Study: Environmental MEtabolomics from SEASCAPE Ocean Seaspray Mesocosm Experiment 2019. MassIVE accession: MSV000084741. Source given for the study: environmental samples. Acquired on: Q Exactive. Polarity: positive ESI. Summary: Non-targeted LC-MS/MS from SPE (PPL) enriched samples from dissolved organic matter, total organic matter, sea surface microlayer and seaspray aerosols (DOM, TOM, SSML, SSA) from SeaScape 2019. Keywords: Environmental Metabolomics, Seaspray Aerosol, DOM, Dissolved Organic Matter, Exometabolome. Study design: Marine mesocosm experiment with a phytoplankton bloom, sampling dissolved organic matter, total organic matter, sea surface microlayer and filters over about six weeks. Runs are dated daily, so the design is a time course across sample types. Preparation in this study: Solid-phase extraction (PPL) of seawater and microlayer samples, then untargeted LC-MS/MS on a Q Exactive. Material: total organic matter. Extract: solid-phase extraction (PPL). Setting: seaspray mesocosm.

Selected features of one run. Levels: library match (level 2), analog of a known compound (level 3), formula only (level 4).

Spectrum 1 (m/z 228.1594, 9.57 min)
MAJOR [>25%]: m/z 114.0550 [C5H8NO2+],129.0547 [C6H9O3+ (loss of C6H13N)],196.1334 [C11H18NO2+ (loss of CH4O)]
MODERATE [5-25%]: m/z 83.0854 [C6H11+],86.0599 [C4H8NO+],100.1120 [C6H14N+],101.0596 [C5H9O2+],168.1385 [C10H18NO+ (loss of C2H4O2)],228.1605 [C12H22NO3+ (precursor)]
ID: Ion C12H22NO3+, likely [M+H]+ of C12H21NO3; structure open. Confidence 0.99.
Candidates for C12H21NO3 [M+H]+, with the chance of each: COC(=O)CCCC(=O)NC1CCCCC1 (in silico): 0.16; not listed: 0.84

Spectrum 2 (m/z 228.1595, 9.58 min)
MAJOR [>25%]: m/z 114.0549 [C5H8NO2+],129.0547 [C6H9O3+ (loss of C6H13N)],196.1334 [C11H18NO2+ (loss of CH4O)]
MODERATE [5-25%]: m/z 83.0854 [C6H11+],86.0600 [C4H8NO+],100.1120 [C6H14N+],101.0596 [C5H9O2+],168.1384 [C10H18NO+ (loss of C2H4O2)],228.1596 [C12H22NO3+ (precursor)]
ID: Ion C12H22NO3+, likely [M+H]+ of C12H21NO3; structure open. Likely class: Fatty Acyls. Confidence 0.99.
Candidates for C12H21NO3 [M+H]+, with the chance of each: COC(=O)CCCC(=O)NC1CCCCC1 (in silico): 0.16; not listed: 0.84

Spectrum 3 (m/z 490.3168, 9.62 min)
MAJOR [>25%]: m/z 110.0965 [C7H12N+],472.3068 [C28H42NO5+ (loss of H2O)],490.3176 [C28H44NO6+ (precursor)]
MODERATE [5-25%]: m/z 111.0998,416.3168 [C26H42NO3+ (loss of C2H2O3)],473.3100
MINOR [<5%]: m/z 93.0698,150.1280,332.2587,417.3197,444.3131,454.2967,462.3234,472.2231,472.2494
ID: Composition C28H44NO6+; not identified further. Confidence 1.00.

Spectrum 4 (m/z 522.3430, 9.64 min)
MAJOR [>25%]: m/z 110.0965 [C7H12N+],434.3272 [C26H44NO4+ (loss of C3H4O3)],504.3328 [C29H46NO6+ (loss of H2O)],522.3436 [C29H48NO7+ (precursor)]
MODERATE [5-25%]: m/z 111.0997,416.3167 [C26H42NO3+],435.3305,486.3225 [C29H44NO5+ (loss of 2 H2O)],505.3362
MINOR [<5%]: m/z 93.0699,150.1280,250.1809,417.3193,487.3254,504.2397,504.2717
ID: Tentative composition C29H48NO7+. Confidence 0.70.

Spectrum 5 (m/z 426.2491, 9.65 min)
MAJOR [>25%]: m/z 96.0807 [C6H10N+],231.1383 [C15H19O2+]
MODERATE [5-25%]: m/z 94.0651 [C6H8N+],95.0491 [C6H7O+],97.0647 [C6H9O+],114.0549 [C5H8NO2+],114.0914 [C6H12NO+],153.0547 [C8H9O3+],161.1325 [C12H17+],184.0969 [C9H14NO3+],189.1275 [C13H17O+],207.1384 [C13H19O2+],213.1278 [C15H17O+],217.1224 [C14H17O2+],249.1487 [C15H21O3+],259.1332,277.1435 [C16H21O4+],408.2388 [C22H34NO6+ (loss of H2O)]
ID: Composition C22H36NO7+; not identified further. Confidence 0.93.

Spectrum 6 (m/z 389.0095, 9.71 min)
MAJOR [>25%]: m/z 166.0058 [C8H5ClNO+],262.0741 [C16H10N2O2+•],297.0432 [C16H10ClN2O2+ (loss of C2HClO2)],298.0508 [C16H11ClN2O2+•]
MODERATE [5-25%]: m/z 167.0135,261.0663 [C16H9N2O2+],290.0692,299.0542,317.0563,325.0387,333.0197 [C16H11Cl2N2O2+ (loss of C2O2)]
MINOR [<5%]: m/z 138.0108,263.0782,309.0434,318.0634,326.0462,353.0325
ID: Ion C18H11Cl2N2O4+, likely [M+H]+ of C18H10Cl2N2O4; structure open. Confidence 0.95.

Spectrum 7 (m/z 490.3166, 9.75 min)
MAJOR [>25%]: m/z 110.0964 [C7H12N+],472.3064 [C28H42NO5+ (loss of H2O)],490.3170 [C28H44NO6+ (precursor)]
MODERATE [5-25%]: m/z 416.3166 [C26H42NO3+ (loss of C2H2O3)],473.3096
MINOR [<5%]: m/z 93.0699,111.0997,150.1280,332.2601,417.3197,444.3126,454.2961,462.3213 [C27H44NO5+ (loss of CO)]
ID: Composition C28H44NO6+; not identified further. Confidence 1.00.

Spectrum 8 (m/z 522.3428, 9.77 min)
MAJOR [>25%]: m/z 110.0965 [C7H12N+],434.3272 [C26H44NO4+ (loss of C3H4O3)],504.3329 [C29H46NO6+ (loss of H2O)],522.3436 [C29H48NO7+ (precursor)]
MODERATE [5-25%]: m/z 111.0998,416.3167 [C26H42NO3+],435.3306,486.3228 [C29H44NO5+ (loss of 2 H2O)],505.3363
MINOR [<5%]: m/z 109.0648,150.1280,250.1803,417.3191,487.3254
ID: Tentative composition C29H48NO7+. Confidence 0.70.

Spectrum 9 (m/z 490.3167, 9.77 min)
MAJOR [>25%]: m/z 110.0965 [C7H12N+],472.3070 [C28H42NO5+ (loss of H2O)],490.3174 [C28H44NO6+ (precursor)]
MODERATE [5-25%]: m/z 416.3173 [C26H42NO3+ (loss of C2H2O3)],473.3102
MINOR [<5%]: m/z 93.0699,111.0997,150.1281,332.2590,417.3198,444.3116,454.2974,462.3225,472.2228,472.2483
ID: Composition C28H44NO6+; not identified further. Confidence 1.00.

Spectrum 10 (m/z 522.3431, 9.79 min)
MAJOR [>25%]: m/z 110.0965 [C7H12N+],434.3273 [C26H44NO4+ (loss of C3H4O3)],504.3330 [C29H46NO6+ (loss of H2O)],522.3439 [C29H48NO7+ (precursor)]
MODERATE [5-25%]: m/z 111.0998,416.3168 [C26H42NO3+],417.3203,435.3308,486.3222 [C29H44NO5+ (loss of 2 H2O)],505.3362
MINOR [<5%]: m/z 93.0699,150.1281,246.1857,250.1813,487.3259,504.2704
ID: Tentative composition C29H48NO7+. Confidence 0.70.

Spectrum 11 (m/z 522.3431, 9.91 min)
MAJOR [>25%]: m/z 110.0965 [C7H12N+],434.3273 [C26H44NO4+ (loss of C3H4O3)],504.3329 [C29H46NO6+ (loss of H2O)],522.3441 [C29H48NO7+ (precursor)]
MODERATE [5-25%]: m/z 111.0997,416.3167 [C26H42NO3+],417.3206,435.3302,486.3221 [C29H44NO5+ (loss of 2 H2O)],505.3362
MINOR [<5%]: m/z 93.0698,150.1279,250.1799,332.2594,350.2703,434.2782,487.3261,504.2723
ID: Tentative composition C29H48NO7+. Confidence 0.70.

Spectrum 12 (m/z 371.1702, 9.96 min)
MAJOR [>25%]: m/z 149.0236 [C8H5O3+],189.0550 [C11H9O3+],193.0499 [C10H9O4+],255.0867 [C12H15O6+],295.1181 [C15H19O6+ (loss of C3H8O2)]
MODERATE [5-25%]: m/z 59.0491 [C3H7O+],133.0286 [C8H5O2+],163.0393 [C9H7O3+],207.0655 [C11H11O4+],233.0811,309.1342 [C16H21O6+ (loss of C2H6O2)]
MINOR [<5%]: m/z 117.0547,177.0554,251.0912 [C13H15O5+],281.1025,309.0979 [C15H17O7+ (loss of C3H10O)]
ID: Ion C18H27O8+, likely [M+H]+ of C18H26O8; structure open. Confidence 0.97.

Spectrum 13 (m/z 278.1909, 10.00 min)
MAJOR [>25%]: m/z 91.0542 [C7H7+ benzyl/tropylium],105.0700 [C8H9+],117.0700 [C9H9+],233.1330 [C18H17+ (loss of C2H7N)],278.1910 [C20H24N+ (precursor)]
MODERATE [5-25%]: m/z 84.0808 [C5H10N+],155.0859 [C12H11+],191.0860 [C15H11+ (loss of C5H13N)],205.1016 [C16H13+ (loss of C4H11N)],218.1094,234.1364
MINOR [<5%]: m/z 118.0733,129.0701 [C10H9+],178.0781,179.0860 [C14H11+ (loss of C6H13N)],192.0898,193.1016 [C15H13+ (loss of C5H11N)],207.1173 [C16H15+ (loss of C4H9N)]
ID: Amitriptyline, C20H23N, [M+H]+, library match (level 2). SMILES CN(C)CCC=C1c2ccccc2CCc2ccccc21

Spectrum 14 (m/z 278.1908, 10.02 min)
MAJOR [>25%]: m/z 91.0543 [C7H7+ benzyl/tropylium],105.0700 [C8H9+],117.0701 [C9H9+],233.1331 [C18H17+ (loss of C2H7N)],278.1911 [C20H24N+ (precursor)]
MODERATE [5-25%]: m/z 84.0808 [C5H10N+],155.0860 [C12H11+],179.0861 [C14H11+ (loss of C6H13N)],191.0861 [C15H11+ (loss of C5H13N)],205.1017 [C16H13+ (loss of C4H11N)],218.1095,234.1365
MINOR [<5%]: m/z 118.0734,129.0702 [C10H9+],178.0782,192.0897,193.1017 [C15H13+ (loss of C5H11N)],207.1174 [C16H15+ (loss of C4H9N)]
ID: [M+H]+, C20H23N, CN(C)CCC=C1c2ccccc2CCc2ccccc21, Amitriptyline [level 2]

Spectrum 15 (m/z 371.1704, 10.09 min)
MAJOR [>25%]: m/z 149.0236 [C8H5O3+],189.0549 [C11H9O3+],193.0498 [C10H9O4+],255.0866 [C12H15O6+],295.1180 [C15H19O6+ (loss of C3H8O2)]
MODERATE [5-25%]: m/z 59.0490 [C3H7O+],163.0392 [C9H7O3+],207.0655 [C11H11O4+],233.0810,309.1342 [C16H21O6+ (loss of C2H6O2)]
MINOR [<5%]: m/z 117.0547,133.0286 [C8H5O2+],194.0528,251.0912 [C13H15O5+],281.1023,296.1219,309.0978 [C15H17O7+ (loss of C3H10O)]
ID: Ion C18H27O8+, likely [M+H]+ of C18H26O8; structure open. Confidence 0.97.

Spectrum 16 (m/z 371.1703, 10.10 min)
MAJOR [>25%]: m/z 149.0236 [C8H5O3+],189.0550 [C11H9O3+],193.0498 [C10H9O4+],255.0868 [C12H15O6+],295.1181 [C15H19O6+ (loss of C3H8O2)]
MODERATE [5-25%]: m/z 59.0491 [C3H7O+],133.0286 [C8H5O2+],207.0655 [C11H11O4+],233.0813,309.1334 [C16H21O6+ (loss of C2H6O2)]
MINOR [<5%]: m/z 163.0393,194.0530,251.0914 [C13H15O5+],256.0905,296.1220
ID: Ion C18H27O8+, likely [M+H]+ of C18H26O8; structure open. Confidence 0.97.

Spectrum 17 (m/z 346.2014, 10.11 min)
MAJOR [>25%]: m/z 229.1590 [C16H21O+],346.2018 [C20H28NO4+ (precursor)]
MODERATE [5-25%]: m/z 95.0854 [C7H11+],118.0499 [C4H8NO3+],169.1015 [C13H13+],211.1484 [C16H19+]
MINOR [<5%]: m/z 119.0490,133.0648,135.0806,155.0858,176.0744,230.1618,231.1383,302.1750,328.1905
ID: Composition C20H28NO4+; not identified further. Confidence 1.00.

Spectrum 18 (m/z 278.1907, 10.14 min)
MAJOR [>25%]: m/z 91.0542 [C7H7+ benzyl/tropylium],105.0699 [C8H9+],117.0700 [C9H9+],233.1329 [C18H17+ (loss of C2H7N)],278.1909 [C20H24N+ (precursor)]
MODERATE [5-25%]: m/z 84.0808 [C5H10N+],155.0858 [C12H11+],191.0859 [C15H11+ (loss of C5H13N)],205.1016 [C16H13+ (loss of C4H11N)],218.1094,234.1363
MINOR [<5%]: m/z 118.0733,129.0701 [C10H9+],178.0780,179.0859 [C14H11+ (loss of C6H13N)],192.0899,193.1015 [C15H13+ (loss of C5H11N)],207.1175 [C16H15+ (loss of C4H9N)]
ID: C20H23N, seen as [M+H]+. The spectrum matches Amitriptyline, CN(C)CCC=C1c2ccccc2CCc2ccccc21 (MSI level 2).

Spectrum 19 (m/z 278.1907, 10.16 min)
MAJOR [>25%]: m/z 91.0542 [C7H7+ benzyl/tropylium],105.0700 [C8H9+],117.0700 [C9H9+],233.1330 [C18H17+ (loss of C2H7N)],278.1910 [C20H24N+ (precursor)]
MODERATE [5-25%]: m/z 84.0808 [C5H10N+],155.0859 [C12H11+],179.0860 [C14H11+ (loss of C6H13N)],191.0860 [C15H11+ (loss of C5H13N)],205.1016 [C16H13+ (loss of C4H11N)],218.1095 [C17H14+•],234.1364
MINOR [<5%]: m/z 118.0733,129.0701 [C10H9+],178.0781,192.0896,193.1017 [C15H13+ (loss of C5H11N)],207.1172 [C16H15+ (loss of C4H9N)]
ID: [M+H]+, C20H23N, CN(C)CCC=C1c2ccccc2CCc2ccccc21, Amitriptyline [level 2]

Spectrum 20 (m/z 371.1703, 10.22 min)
MAJOR [>25%]: m/z 149.0235 [C8H5O3+],193.0498 [C10H9O4+],255.0866 [C12H15O6+],295.1180 [C15H19O6+ (loss of C3H8O2)]
MODERATE [5-25%]: m/z 59.0490 [C3H7O+],189.0549 [C11H9O3+]
MINOR [<5%]: m/z 133.0287,194.0530,207.0655 [C11H11O4+],233.0807,309.1335 [C16H21O6+ (loss of C2H6O2)]
ID: Ion C18H27O8+, likely [M+H]+ of C18H26O8; structure open. Confidence 0.97.

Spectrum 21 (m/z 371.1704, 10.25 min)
MAJOR [>25%]: m/z 149.0235 [C8H5O3+],193.0497 [C10H9O4+],255.0864 [C12H15O6+],295.1178 [C15H19O6+ (loss of C3H8O2)]
MODERATE [5-25%]: m/z 59.0490 [C3H7O+],189.0549 [C11H9O3+],207.0656 [C11H11O4+]
MINOR [<5%]: m/z 117.0908,133.0282,233.0808,301.0616,309.1332 [C16H21O6+ (loss of C2H6O2)],325.1817
ID: Ion C18H27O8+, likely [M+H]+ of C18H26O8; structure open. Likely class: Benzene and substituted derivatives. Confidence 0.97.

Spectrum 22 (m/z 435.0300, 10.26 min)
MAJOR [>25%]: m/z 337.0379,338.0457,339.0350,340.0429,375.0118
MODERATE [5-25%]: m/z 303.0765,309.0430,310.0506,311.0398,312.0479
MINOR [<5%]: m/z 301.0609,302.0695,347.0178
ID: No confident match or formula.

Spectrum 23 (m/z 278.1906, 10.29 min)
MAJOR [>25%]: m/z 91.0541 [C7H7+ benzyl/tropylium],105.0698 [C8H9+],117.0699 [C9H9+],233.1327 [C18H17+ (loss of C2H7N)],278.1906 [C20H24N+ (precursor)]
MODERATE [5-25%]: m/z 84.0807 [C5H10N+],155.0857 [C12H11+],179.0857 [C14H11+ (loss of C6H13N)],191.0857 [C15H11+ (loss of C5H13N)],205.1014 [C16H13+ (loss of C4H11N)],218.1092,234.1361
MINOR [<5%]: m/z 118.0733,129.0699 [C10H9+],178.0779,192.0895,193.1012 [C15H13+ (loss of C5H11N)],207.1169 [C16H15+ (loss of C4H9N)]
ID: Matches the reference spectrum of Amitriptyline. Formula C20H23N, ion [M+H]+, structure CN(C)CCC=C1c2ccccc2CCc2ccccc21.

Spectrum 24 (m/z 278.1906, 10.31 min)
MAJOR [>25%]: m/z 91.0543 [C7H7+ benzyl/tropylium],105.0700 [C8H9+],117.0701 [C9H9+],233.1331 [C18H17+ (loss of C2H7N)],278.1911 [C20H24N+ (precursor)]
MODERATE [5-25%]: m/z 84.0808 [C5H10N+],155.0860 [C12H11+],179.0861 [C14H11+ (loss of C6H13N)],191.0861 [C15H11+ (loss of C5H13N)],205.1017 [C16H13+ (loss of C4H11N)],218.1095,234.1365
MINOR [<5%]: m/z 118.0734,129.0702 [C10H9+],178.0782,192.0897,193.1017 [C15H13+ (loss of C5H11N)],207.1174 [C16H15+ (loss of C4H9N)]
ID: [M+H]+, C20H23N, C1(=CCCN(C)C)c2ccccc2CCc2ccccc21, Amitriptyline [level 2]

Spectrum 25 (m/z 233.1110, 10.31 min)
MAJOR [>25%]: m/z 151.0326 [C7H7N2S+ (loss of C6H10)],233.1117 [C13H17N2S+ (precursor)]
MINOR [<5%]: m/z 83.0854,91.0541 [C7H7+],105.0698 [C8H9+],117.0700,155.0856,159.1170,173.0964,191.0859,205.1017,218.1093
ID: Ion C13H17N2S+, likely [M+H]+ of C13H16N2S; structure open. Confidence 0.94.
Candidates for C13H16N2S [M+H]+, with the chance of each: N-Cyclohexyl-1,3-benzothiazol-2-amine, c1ccc2sc(NC3CCCCC3)nc2c1: 0.32; not listed: 0.68

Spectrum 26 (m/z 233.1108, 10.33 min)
MAJOR [>25%]: m/z 151.0328 [C7H7N2S+ (loss of C6H10)],233.1118 [C13H17N2S+ (precursor)]
MINOR [<5%]: m/z 83.0856,91.0542 [C7H7+],105.0699,117.0700,159.1173,173.0969,173.1329,187.1120,191.0860,205.1017,218.1097
ID: Ion C13H17N2S+, likely [M+H]+ of C13H16N2S; structure open. Confidence 0.95.
Candidates for C13H16N2S [M+H]+, with the chance of each: N-Cyclohexyl-1,3-benzothiazol-2-amine, c1ccc2sc(NC3CCCCC3)nc2c1: 0.32; not listed: 0.68

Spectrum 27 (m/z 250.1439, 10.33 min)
MAJOR [>25%]: m/z 148.0394 [C8H6NO2+],149.0234 [C8H5O3+]
MODERATE [5-25%]: m/z 85.1010 [C6H13+],102.1278 [C6H16N+],160.0403,205.0975,222.0906,232.1327 [C14H18NO2+ (loss of H2O)]
MINOR [<5%]: m/z 190.1241
ID: Composition C14H20NO3+; not identified further. Confidence 1.00.

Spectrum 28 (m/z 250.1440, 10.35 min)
MAJOR [>25%]: m/z 148.0396 [C8H6NO2+],149.0235 [C8H5O3+]
MODERATE [5-25%]: m/z 85.1012 [C6H13+],102.1278 [C6H16N+],205.0977,222.0907,232.1333 [C14H18NO2+ (loss of H2O)]
MINOR [<5%]: m/z 130.0293,160.0396,176.1065,190.0873,190.1231 [C12H16NO+ (loss of C2H4O2)],204.1383,207.1157,218.1181,232.0769,235.0745,235.1112
ID: Composition C14H20NO3+; not identified further. Likely class: Benzene and substituted derivatives. Confidence 1.00.

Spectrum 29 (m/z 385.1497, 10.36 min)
MAJOR [>25%]: m/z 149.0233 [C8H5O3+],189.0546 [C11H9O3+],193.0494 [C10H9O4+],269.0658 [C12H13O7+],309.0970 [C15H17O7+ (loss of C3H8O2)]
MODERATE [5-25%]: m/z 59.0490 [C3H7O+],103.0390 [C4H7O3+],207.0652 [C11H11O4+]
MINOR [<5%]: m/z 325.1833,339.1615
ID: Ion C18H25O9+, likely [M+H]+ of C18H24O9; structure open. Likely class: Benzene and substituted derivatives. Confidence 0.94.
